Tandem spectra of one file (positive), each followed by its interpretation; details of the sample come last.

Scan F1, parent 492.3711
# Weak, ≤ 15 %
187.1483, 191.1783, 193.1607, 201.1643, 203.1813, 205.1575, 219.1721, 369.3154, 393.3163, 397.3095, 411.3244 [C28H43O2+ loss of CH7NO3], 412.3270, 415.3207, 438.3444, 439.3277, 439.3539, 440.3607, 456.3543, 458.3335, 473.3602, 474.3263, 474.3629, 476.3432
# Medium, 15–50 %
430.3394, 475.3413 [C29H47O5+ loss of NH3]
# Strong, > 50 %
429.3365 [C28H45O3+ loss of CH5NO2], 457.3315 [C29H45O4+ loss of H2O + NH3], 492.3688 [precursor]
Result: Level 4: C29H50NO5+. Observed at 462 s.

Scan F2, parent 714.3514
# Weak, ≤ 15 %
221.1315 [C17H17+], 235.1467 [C18H19+], 237.1254, 239.1431 [C17H19O+], 250.1652, 253.1572 [C18H21O+], 267.1736 [C19H23O+], 278.1608, 296.1726, 313.1809 [C20H25O3+], 355.1905 [C22H27O4+], 377.2101 [C25H29O3+], 399.1929, 417.2077 [C27H29O4+], 437.2302 [C27H33O5+], 460.2206, 478.2268, 559.2673
# Medium, 15–50 %
83.0495 [C5H7O+], 105.0334 [C7H5O+], 249.1635 [C19H21+], 259.1474 [C20H19+], 337.1789 [C22H25O3+], 477.2260 [C29H33O6+], 579.2585 [C33H39O9+]
# Strong, > 50 %
277.1582 [C20H21O+], 295.1685 [C20H23O2+], 459.2159 [C29H31O5+]
Result: C38H52NO12+; most likely C38H48O12 as [M+NH4]+. No structure assigned. Likely class: Carboxylic acids and derivatives. Estimated probability 0.99. Observed at 469 s.

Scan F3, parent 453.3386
# Weak, ≤ 15 %
109.0991, 147.1169 [C11H15+], 173.1326 [C13H17+], 175.1497, 177.1599, 187.1483 [C14H19+], 189.1665, 201.1626 [C15H21+], 205.1576 [C14H21O+], 207.1737 [C14H23O+], 215.1407, 217.1578 [C15H21O+], 219.1742 [C15H23O+], 234.1557, 247.1678 [C16H23O2+], 325.2179 [C22H29O2+], 397.2751 [C26H37O3+ loss of C4H8], 407.3282, 411.2886 [C27H39O3+ loss of C3H6], 412.2906, 417.3067, 419.2948 [C29H39O2+ loss of CH6O], 425.3401 [C29H45O2+ loss of CO], 435.3242 [C30H43O2+ loss of H2O], 436.3243, 437.3031 [C29H41O3+ loss of CH4]
# Medium, 15–50 %
233.1527 [C15H21O2+]
# Strong, > 50 %
453.3365 [precursor]
Result: Composition C30H45O3+; not identified further. Estimated probability 0.96. Observed at 487 s.

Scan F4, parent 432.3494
# Weak, ≤ 15 %
95.0868, 109.1013, 121.1005, 123.1153, 135.1171, 137.1328, 147.1183, 159.1172, 161.1316, 163.1482, 175.1489, 177.1633, 179.1442, 189.1628, 192.1824, 193.1224, 203.1799, 205.1217, 207.1369 [C13H19O2+], 217.1953 [C16H25+], 379.2978 [C27H39O+ loss of 2 H2O + NH3], 413.3056, 414.3082
# Medium, 15–50 %
191.1792, 398.3130, 416.3232
# Strong, > 50 %
397.3094 [C27H41O2+ loss of H2O + NH3], 415.3202 [C27H43O3+ loss of NH3]
Result: Composition C27H46NO3+; not identified further. Likely class: Steroids and steroid derivatives. Estimated probability 1.00. Observed at 454 s.

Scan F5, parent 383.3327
# Weak, ≤ 15 %
95.0858 [C7H11+], 107.0857 [C8H11+], 109.1020 [C8H13+], 119.0856 [C9H11+], 121.1016, 135.1166, 147.1161 [C11H15+], 149.1336, 159.1154, 173.1297, 179.1414, 187.1471 [C14H19+], 193.1592 [C13H21O+], 201.1602, 215.1777, 217.1938 [C16H25+], 229.1931, 233.1911 [C16H25O+]
# Medium, 15–50 %
161.1315, 163.1476, 177.1633 [C13H21+], 189.1637, 191.1803, 203.1761, 207.1753 [C14H23O+], 365.3167
# Strong, > 50 %
175.1473, 383.3305 [precursor]
Result: Composition C27H43O+; not identified further. Estimated probability 0.99. Observed at 461 s.

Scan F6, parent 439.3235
# Weak, ≤ 15 %
101.0593 [C5H9O2+], 109.1009 [C8H13+], 119.0853 [C9H11+], 133.1002, 159.1170 [C12H15+], 161.1316, 163.1478, 177.1278 [C12H17O+], 187.1480 [C14H19+], 189.1651, 191.1424 [C13H19O+], 206.1620, 207.1727, 217.1583 [C15H21O+], 219.1756 [C15H23O+], 221.1529 [C14H21O2+], 233.1530 [C15H21O2+], 287.2001 [C19H27O2+], 340.2702, 403.2990 [C29H39O+ loss of 2 H2O], 421.3394, 422.3150, 422.3500, 423.3223
# Medium, 15–50 %
205.1587 [C14H21O+], 339.2673 [C24H35O+], 421.3091 [C29H41O2+ loss of H2O]
# Strong, > 50 %
439.3213 [precursor]
Result: Best ion formula, uncertain: C29H43O3+. Estimated probability 0.80. Observed at 484 s.

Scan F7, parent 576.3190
# Weak, ≤ 15 %
83.0493 [C5H7O+], 143.0864, 145.1003, 161.0960 [C11H13O+], 185.0977, 189.0906 [C12H13O2+], 195.1178 [C15H15+], 201.0896, 223.1118 [C16H15O+], 225.1259, 227.1055 [C15H15O2+], 233.1307, 237.1629 [C18H21+], 247.1479 [C19H19+], 251.1063 [C17H15O2+], 251.1423 [C18H19O+], 294.1541, 312.1689, 353.1739 [C22H25O4+], 381.2059 [C24H29O4+], 399.2164 [C24H31O5+], 411.2168 [C25H31O5+], 499.2719 [C29H39O7+ loss of C2H7NO2]
# Medium, 15–50 %
265.1577 [C19H21O+], 275.1396, 283.1683 [C19H23O2+], 293.1525 [C20H21O2+]
# Strong, > 50 %
311.1638 [C20H23O3+]
Result: C31H46NO9+; most likely C31H42O9 as [M+NH4]+. No structure assigned. Likely class: Prenol lipids. Estimated probability 0.99. Observed at 481 s.

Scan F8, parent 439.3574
# Weak, ≤ 15 %
95.0856 [C7H11+], 109.1013 [C8H13+], 119.0858 [C9H11+], 121.1014, 123.1171, 133.1009, 147.1166 [C11H15+], 161.1327, 163.1490, 173.1340, 187.1474 [C14H19+], 189.1640, 191.1427 [C13H19O+], 201.1635 [C15H21+], 206.1605, 207.1741 [C14H23O+], 215.1795 [C16H23+], 217.1594 [C15H21O+], 233.1528 [C15H21O2+], 261.1831, 287.1987, 403.3042, 423.3237 [C29H43O2+ loss of CH4]
# Medium, 15–50 %
205.1585 [C14H21O+], 339.2667 [C24H35O+], 421.3077, 421.3467 [C30H45O+ loss of H2O]
# Strong, > 50 %
439.3550 [precursor]
Result: Best ion formula, uncertain: C30H47O2+. May be an in-source fragment. Estimated probability 0.83. Observed at 480 s.

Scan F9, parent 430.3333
# Weak, ≤ 15 %
95.0849 [C7H11+], 109.1024, 135.1187, 137.0953 [C9H13O+], 147.1177 [C11H15+], 159.1149, 163.1130, 163.1494, 175.1465, 187.1494, 189.1639, 191.1782, 195.1401, 205.1591, 217.1591, 233.1524, 233.1863, 245.1886, 367.2967, 377.2816 [C27H37O+ loss of 2 H2O + NH3], 396.2969, 411.2899, 412.2879, 412.3211 [C27H42NO2+ loss of H2O]
# Medium, 15–50 %
414.3070, 430.3316 [precursor]
# Strong, > 50 %
395.2933 [C27H39O2+ loss of H2O + NH3], 413.3039 [C27H41O3+ loss of NH3]
Result: C27H44NO3+; most likely C27H40O3 as [M+NH4]+. No structure assigned. Estimated probability 0.95. Observed at 476 s.

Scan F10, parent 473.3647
# Weak, ≤ 15 %
95.0860 [C7H11+], 107.0851 [C8H11+], 109.1014 [C8H13+], 121.1008, 135.1165, 147.1164 [C11H15+], 159.1170 [C12H15+], 161.1319, 173.1326 [C13H17+], 177.1627 [C13H21+], 187.1482 [C14H19+], 189.1635, 193.1584 [C13H21O+], 201.1638 [C15H21+], 379.2960, 421.3467, 438.3416
# Medium, 15–50 %
175.1476, 205.1580 [C14H21O+], 397.3079 [C27H41O2+ loss of C3H8O2], 437.3419 [C30H45O2+ loss of 2 H2O], 439.3191 [C29H43O3+ loss of CH6O], 439.3544, 456.3209, 456.3533, 457.3306 [C29H45O4+ loss of CH4]
# Strong, > 50 %
455.3509 [C30H47O3+ loss of H2O], 473.3612 [precursor]
Result: Composition C30H49O4+; not identified further. Likely class: Prenol lipids. Estimated probability 1.00. Observed at 462 s.

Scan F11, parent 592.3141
# Weak, ≤ 15 %
149.0966 [C10H13O+], 173.0967 [C12H13O+], 177.0911 [C11H13O2+], 187.1108 [C13H15O+], 197.1313 [C15H17+], 201.1272 [C14H17O+], 211.1124 [C15H15O+], 229.1227 [C15H17O2+], 239.1425 [C17H19O+], 239.1770, 243.1375 [C16H19O2+], 253.1572 [C18H21O+], 331.1903 [C20H27O4+], 415.2115 [C24H31O6+]
# Medium, 15–50 %
161.0964 [C11H13O+], 225.1269 [C16H17O+], 229.1584 [C16H21O+], 249.1627 [C19H21+], 277.1573 [C20H21O+], 285.1836 [C19H25O2+], 355.1906 [C22H27O4+], 373.1978, 516.2653
# Strong, > 50 %
83.0493 [C5H7O+], 267.1739 [C19H23O+], 295.1678 [C20H23O2+], 313.1789 [C20H25O3+], 515.2639 [C29H39O8+ loss of C2H7NO2]
Result: C31H46NO10+; most likely C31H42O10 as [M+NH4]+. No structure assigned. Estimated probability 0.97. Observed at 464 s.

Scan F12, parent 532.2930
# Weak, ≤ 15 %
83.0492 [C5H7O+], 159.0808, 171.0788, 201.0915, 207.1163, 211.1123 [C15H15O+], 225.1270 [C16H17O+], 237.1277 [C17H17O+], 239.1070 [C16H15O2+], 239.1424, 239.1763, 249.1646 [C19H21+], 253.1201, 296.1708, 313.1410, 313.1784 [C20H25O3+], 327.1946, 337.1785 [C22H25O3+], 377.2102, 395.2229 [C25H31O4+], 455.2406, 497.3251, 515.3321, 515.3629
# Medium, 15–50 %
267.1739 [C19H23O+], 277.1587 [C20H21O+], 355.1886 [C22H27O4+]
# Strong, > 50 %
295.1689 [C20H23O2+]
Result: C29H42NO8+; most likely C29H38O8 as [M+NH4]+. No structure assigned. Estimated probability 0.92. Observed at 483 s.

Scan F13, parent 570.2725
# Weak, ≤ 15 %
159.0809 [C11H11O+], 183.1174 [C14H15+], 195.1176 [C15H15+], 228.1454, 237.1250, 241.1583 [C17H21O+], 251.1404, 255.1374 [C17H19O2+], 269.1518, 271.1307, 284.1729, 312.1633, 353.1729 [C22H25O4+]
# Medium, 15–50 %
105.0336 [C7H5O+], 209.1329 [C16H17+], 225.1259, 253.1220 [C17H17O2+], 255.1742 [C18H23O+], 265.1593 [C19H21O+], 293.1525 [C20H21O2+], 301.1785 [C19H25O3+], 329.1743 [C20H25O4+], 371.1839 [C22H27O5+], 389.1954 [C22H29O6+], 431.2062 [C24H31O7+]
# Strong, > 50 %
227.1430 [C16H19O+], 283.1685 [C19H23O2+], 311.1630 [C20H23O3+]
Result: C31H40NO9+; most likely C31H36O9 as [M+NH4]+. No structure assigned. Estimated probability 0.97. Observed at 469 s.

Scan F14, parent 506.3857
# Weak, ≤ 15 %
109.1008, 177.1619, 189.1645, 191.1798, 201.1636, 207.1722, 223.1666, 307.2264, 385.3040, 407.3286 [C29H43O+ loss of CH9NO4], 411.3230, 426.3406, 429.3348, 435.3204, 454.3387, 455.3485, 470.3344, 488.3426, 490.3608
# Medium, 15–50 %
203.1790, 425.3409 [C29H45O2+ loss of CH7NO3], 444.3544, 453.3345 [C30H45O3+ loss of 2 H2O + NH3], 472.3519, 489.3560 [C30H49O5+ loss of NH3]
# Strong, > 50 %
443.3521 [C29H47O3+ loss of CH5NO2], 471.3458 [C30H47O4+ loss of H2O + NH3], 506.3842 [precursor]
Result: C30H52NO5+; most likely C30H48O5 as [M+NH4]+. No structure assigned. Estimated probability 0.98. Observed at 477 s.

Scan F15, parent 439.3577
# Weak, ≤ 15 %
109.1015 [C8H13+], 149.1319, 159.1160 [C12H15+], 161.1323, 163.1482, 175.1479, 179.1408, 189.1626, 191.1817, 193.1598 [C13H21O+], 201.1615, 205.1596 [C14H21O+], 215.1789 [C16H23+], 217.1602, 219.1750 [C15H23O+], 233.1871, 261.1827, 287.1982, 315.2294, 329.2443, 357.2778 [C24H37O2+ loss of C6H10], 381.3140 [C27H41O+ loss of C3H6O], 403.3268, 405.3102, 422.3453
# Medium, 15–50 %
421.3454 [C30H45O+ loss of H2O], 423.3251 [C29H43O2+ loss of CH4]
# Strong, > 50 %
439.3566 [precursor]
Result: Composition C30H47O2+; not identified further. Estimated probability 0.92. Observed at 458 s.

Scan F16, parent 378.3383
# Weak, ≤ 15 %
95.0845 [C7H11+], 109.1018 [C8H13+], 113.0959 [C7H13O+], 121.1002, 123.1156, 135.1166, 137.1318 [C10H17+], 149.1328, 153.1256, 159.1170 [C12H15+], 163.1485, 177.1646 [C13H21+], 179.1418, 189.1631, 201.1634 [C15H21+], 203.1795, 215.1792, 229.1919, 299.2716 [C22H35+ loss of C2H9NO2], 326.2896, 343.2589, 362.3112
# Medium, 15–50 %
191.1788, 207.1734 [C14H23O+], 325.2875 [C24H37+ loss of 2 H2O + NH3], 344.3011
# Strong, > 50 %
343.2987 [C24H39O+ loss of H2O + NH3], 361.3079 [C24H41O2+ loss of NH3]
Result: C24H44NO2+; most likely C24H40O2 as [M+NH4]+. No structure assigned. Likely class: Steroids and steroid derivatives. Estimated probability 0.97. Observed at 465 s.
Ranked candidates for C24H40O2 [M+NH4]+: Aglaiabbreviatin C, CC(=O)C1CCC2(C)C1CCC1C3(C)CCC(O)C(C)(C)C3CCC12C 0.14; none of these 0.86

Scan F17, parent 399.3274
# Weak, ≤ 15 %
95.0853 [C7H11+], 109.1019 [C8H13+], 119.0858 [C9H11+], 133.0999, 135.1157, 149.1356, 159.1171 [C12H15+], 161.1308, 163.1498, 165.1266 [C11H17O+], 173.1327 [C13H17+], 177.1268 [C12H17O+], 179.1435 [C12H19O+], 189.1654, 191.1418, 191.1797, 201.1642 [C15H21+], 203.1779, 207.1744 [C14H23O+], 245.1910 [C17H25O+], 259.2094, 363.3079, 380.2972, 381.2797, 381.3148 [C27H41O+ loss of H2O], 382.2744, 382.3196
# Strong, > 50 %
399.3254 [precursor]
Result: Composition C27H43O2+; not identified further. Estimated probability 0.98. Observed at 481 s.
Ranked candidates: Secalciferol, C=C1CCC(O)CC1=CC=C1CCCC2(C)C1CCC2C(C)CCC(O)C(C)(C)O as [M+H-H2O]+ 0.06; CC(CCC=O)C1CCC2(C)C3=CCC4C(C)(C)C(=O)CCC4(C)C3CCC12C as [M+H]+ 0.05; Tacalcitol, C=C1C(=CC=C2CCCC3(C)C2CCC3C(C)CCC(O)C(C)C)CC(O)CC1O as [M+H-H2O]+ 0.04; CC(C)=CCCC(C)C1CCC2C3CC=C4CC(O)CCC4(C)C3C(=O)CC12C as [M+H]+ 0.03; none of these 0.82

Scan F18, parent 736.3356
# Weak, ≤ 15 %
173.0963 [C12H13O+], 207.1199, 221.1304, 235.1460, 237.1305, 239.1459, 253.1546, 267.1741 [C19H23O+], 278.1581, 291.1693, 296.1731, 313.1784, 337.1799 [C22H25O3+], 355.1877 [C20H28NaO4+], 400.1957, 417.2029 [C25H30NaO4+], 477.2301, 519.2382
# Medium, 15–50 %
249.1629, 259.1471, 399.1928 [C25H28NaO3+], 460.2158, 579.2575, 581.2480 [C28H39NO12+•]
# Strong, > 50 %
105.0336 [C7H5O+], 277.1581 [C20H21O+], 295.1687 [C20H23O2+], 459.2158
Result: Composition C38H51NNaO12+; not identified further. This ion alone may not settle the call. Estimated probability 0.94. Observed at 468 s.

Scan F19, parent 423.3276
# Weak, ≤ 15 %
95.0867, 109.1016 [C8H13+], 123.1174, 145.1015 [C11H13+], 149.1312, 159.1170 [C12H15+], 161.1312, 163.1462, 173.1301, 175.1472, 177.1259, 187.1473 [C14H19+], 189.1628, 191.1453, 199.1469, 201.1636 [C15H21+], 203.1434 [C14H19O+], 203.1789, 205.1583 [C14H21O+], 215.1794 [C16H23+], 217.1938 [C16H25+], 218.1628, 219.1745 [C15H23O+], 387.2970, 406.3180
# Medium, 15–50 %
405.3139 [C29H41O+ loss of H2O]
# Strong, > 50 %
217.1577 [C15H21O+], 423.3247 [precursor]
Result: Composition C29H43O2+; not identified further. Estimated probability 0.95. Observed at 482 s.

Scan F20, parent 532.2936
# Weak, ≤ 15 %
83.0492 [C5H7O+], 159.0788, 161.0600, 171.0805, 175.0757, 201.0905, 207.1166, 211.1121, 225.1268 [C16H17O+], 237.1278 [C17H17O+], 239.1069 [C16H15O2+], 239.1434, 249.1636 [C19H21+], 253.1214 [C17H17O2+], 268.1777, 273.1119, 296.1717, 313.1798 [C20H25O3+], 337.1796 [C22H25O3+], 355.1893 [C22H27O4+], 377.2086, 395.2213 [C25H31O4+], 435.3665, 455.2425 [C27H35O6+ loss of C2H7NO2], 532.2880 [precursor]
# Medium, 15–50 %
267.1736 [C19H23O+], 277.1577 [C20H21O+]
# Strong, > 50 %
295.1691 [C20H23O2+]
Result: C29H42NO8+; most likely C29H38O8 as [M+NH4]+. No structure assigned. Estimated probability 0.92. Observed at 455 s.

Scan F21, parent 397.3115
# Weak, ≤ 15 %
107.0878, 119.0850 [C9H11+], 121.1016, 135.1158, 147.1176 [C11H15+], 149.0969 [C10H13O+], 149.1343, 159.1156, 161.1337, 175.1114 [C12H15O+], 175.1475, 176.1139, 177.1284 [C12H17O+], 187.1475 [C14H19+], 189.1609, 201.1643 [C15H21+], 203.1419 [C14H19O+], 205.1572, 206.1606, 217.1577 [C15H21O+], 219.1766, 221.1500, 223.1689 [C14H23O2+], 315.2655, 361.2867 [C27H37+ loss of 2 H2O], 380.3075 [C27H40O+•]
# Medium, 15–50 %
379.2986 [C27H39O+ loss of H2O]
# Strong, > 50 %
397.3088 [precursor]
Result: Composition C27H41O2+; not identified further. Estimated probability 1.00. Observed at 474 s.

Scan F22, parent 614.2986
# Weak, ≤ 15 %
121.1039, 173.0966 [C12H13O+], 199.1113 [C14H15O+], 207.1056, 211.1105 [C15H15O+], 229.1573 [C16H21O+], 239.1773, 257.1891 [C18H25O+], 314.1859 [C20H26O3+•], 415.2069, 538.2463 [C30H36NO8+ loss of C3H8O2]
# Medium, 15–50 %
161.0977, 201.1281 [C14H17O+], 225.1260 [C16H17O+], 229.1224 [C15H17O2+], 239.1445 [C17H19O+], 249.1607, 277.1577 [C20H21O+], 285.1837 [C19H25O2+], 331.1899 [C20H27O4+], 355.1912 [C22H27O4+], 373.1983
# Strong, > 50 %
105.0333 [C7H5O+], 267.1728 [C19H23O+], 295.1681 [C20H23O2+], 313.1791 [C20H25O3+], 475.2304 [C26H35O8+], 537.2478 [C31H37O8+ loss of C2H7NO2]
Result: C33H44NO10+; most likely C33H40O10 as [M+NH4]+. No structure assigned. Likely class: Prenol lipids. Estimated probability 0.92. Observed at 484 s.

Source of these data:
Source given for the study: eudicotyledons
MS platform: Maxis II q-TOF
Preparation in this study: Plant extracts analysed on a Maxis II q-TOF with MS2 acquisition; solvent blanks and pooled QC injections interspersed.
Data set: Various plant parts
Tags: Euphorbia, LC-MS
